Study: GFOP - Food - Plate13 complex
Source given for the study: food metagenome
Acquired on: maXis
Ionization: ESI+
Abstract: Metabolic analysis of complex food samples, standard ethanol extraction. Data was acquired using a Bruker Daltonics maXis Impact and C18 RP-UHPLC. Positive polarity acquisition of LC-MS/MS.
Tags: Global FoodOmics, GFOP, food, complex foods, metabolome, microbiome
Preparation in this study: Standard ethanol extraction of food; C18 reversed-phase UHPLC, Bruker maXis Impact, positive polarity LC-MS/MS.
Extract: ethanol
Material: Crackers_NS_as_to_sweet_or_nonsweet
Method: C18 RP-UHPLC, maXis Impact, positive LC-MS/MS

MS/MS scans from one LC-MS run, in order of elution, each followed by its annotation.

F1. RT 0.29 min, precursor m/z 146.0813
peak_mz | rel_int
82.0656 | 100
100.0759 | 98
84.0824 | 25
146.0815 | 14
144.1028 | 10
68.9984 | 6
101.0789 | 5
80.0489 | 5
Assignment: Likely formula C6H11NO3 ([M+H]+, ion C6H12NO3+). Class: Carboxylic acids and derivatives. (p = 0.97).
Ranked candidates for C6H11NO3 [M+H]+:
- CN1CC(O)CC1C(=O)O: 30%
- O=C(O)C1CCC(O)CN1: 9%
- other: 61%
Peaks:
- m/z 80.0489 C5H6N+
- m/z 82.0656 C5H8N+
- m/z 100.0759 C5H10NO+
- m/z 146.0815 C6H12NO3+ precursor

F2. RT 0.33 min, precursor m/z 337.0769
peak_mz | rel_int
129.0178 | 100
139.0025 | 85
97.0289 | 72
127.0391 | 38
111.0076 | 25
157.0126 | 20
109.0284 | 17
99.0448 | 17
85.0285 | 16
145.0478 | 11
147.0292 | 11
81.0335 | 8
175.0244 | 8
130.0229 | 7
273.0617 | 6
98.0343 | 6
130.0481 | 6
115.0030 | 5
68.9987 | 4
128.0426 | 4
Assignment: The ion is C12H17O11+. (p = 0.99).
Peaks:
- m/z 81.0335 C5H5O+
- m/z 85.0285 C4H5O2+
- m/z 97.0289 C5H5O2+
- m/z 99.0448 C5H7O2+
- m/z 109.0284 C6H5O2+
- m/z 111.0076 C5H3O3+
- m/z 115.0030 C4H3O4+
- m/z 127.0391 C6H7O3+
- m/z 129.0178 C5H5O4+
- m/z 147.0292 C5H7O5+
- m/z 157.0126 C6H5O5+
- m/z 175.0244 C6H7O6+
- m/z 273.0617 C11H13O8+

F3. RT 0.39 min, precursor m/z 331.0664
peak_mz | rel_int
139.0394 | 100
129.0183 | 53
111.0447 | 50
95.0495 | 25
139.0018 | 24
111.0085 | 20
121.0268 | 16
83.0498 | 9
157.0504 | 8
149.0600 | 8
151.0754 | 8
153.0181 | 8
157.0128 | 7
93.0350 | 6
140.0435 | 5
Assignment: The ion is C13H15O10+. (p = 0.98).
Peaks:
- m/z 83.0498 C5H7O+
- m/z 95.0495 C6H7O+
- m/z 111.0085 C5H3O3+
- m/z 111.0447 C6H7O2+
- m/z 129.0183 C5H5O4+
- m/z 139.0394 C7H7O3+
- m/z 149.0600 C9H9O2+
- m/z 151.0754 C9H11O2+
- m/z 153.0181 C7H5O4+
- m/z 157.0128 C6H5O5+
- m/z 157.0504 C7H9O4+

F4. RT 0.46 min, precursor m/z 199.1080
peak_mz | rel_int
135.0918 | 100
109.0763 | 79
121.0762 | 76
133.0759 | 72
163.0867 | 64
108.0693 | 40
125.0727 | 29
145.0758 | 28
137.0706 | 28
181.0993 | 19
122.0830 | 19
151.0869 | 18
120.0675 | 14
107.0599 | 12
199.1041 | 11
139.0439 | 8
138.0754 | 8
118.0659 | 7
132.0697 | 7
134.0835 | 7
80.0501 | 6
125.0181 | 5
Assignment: Likely formula C9H14N2O3 ([M+H]+, ion C9H15N2O3+). Class: Diazines. (p = 1.00).
Ranked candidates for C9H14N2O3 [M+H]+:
- 2-Methyl-3-(2',3',4'-trihydroxybutyl)pyrazine, Cc1nccnc1CC(O)C(O)CO: 36%
- 4-(6-methylpyrazin-2-yl)butane-1,2,3-triol, Cc1cncc(CC(O)C(O)CO)n1: 17%
- other: 47%
Peaks:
- m/z 80.0501 C5H6N+
- m/z 107.0599 C6H7N2+
- m/z 109.0763 C6H9N2+
- m/z 118.0659 C8H8N+
- m/z 120.0675 C7H8N2+•
- m/z 121.0762 C7H9N2+
- m/z 122.0830 C7H10N2+•
- m/z 133.0759 C8H9N2+
- m/z 135.0918 C8H11N2+
- m/z 137.0706 C7H9N2O+
- m/z 145.0758 C9H9N2+
- m/z 151.0869 C8H11N2O+
- m/z 163.0867 C9H11N2O+

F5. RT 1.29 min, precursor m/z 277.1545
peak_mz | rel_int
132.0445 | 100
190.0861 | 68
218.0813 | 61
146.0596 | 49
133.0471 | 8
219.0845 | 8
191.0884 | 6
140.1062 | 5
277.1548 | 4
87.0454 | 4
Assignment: Best ion formula, uncertain: C15H21N2O3+. (p = 0.81).
Ranked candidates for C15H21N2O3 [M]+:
- C[N+](C)(C)CCOC(=O)CC1C(=O)Nc2ccccc21 (in silico): 13%
- other: 87%
Peaks:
- m/z 132.0445 C8H6NO+
- m/z 140.1062 C8H14NO+
- m/z 146.0596 C9H8NO+
- m/z 190.0861 C11H12NO2+
- m/z 218.0813 C12H12NO3+
- m/z 277.1548 C15H21N2O3+ precursor
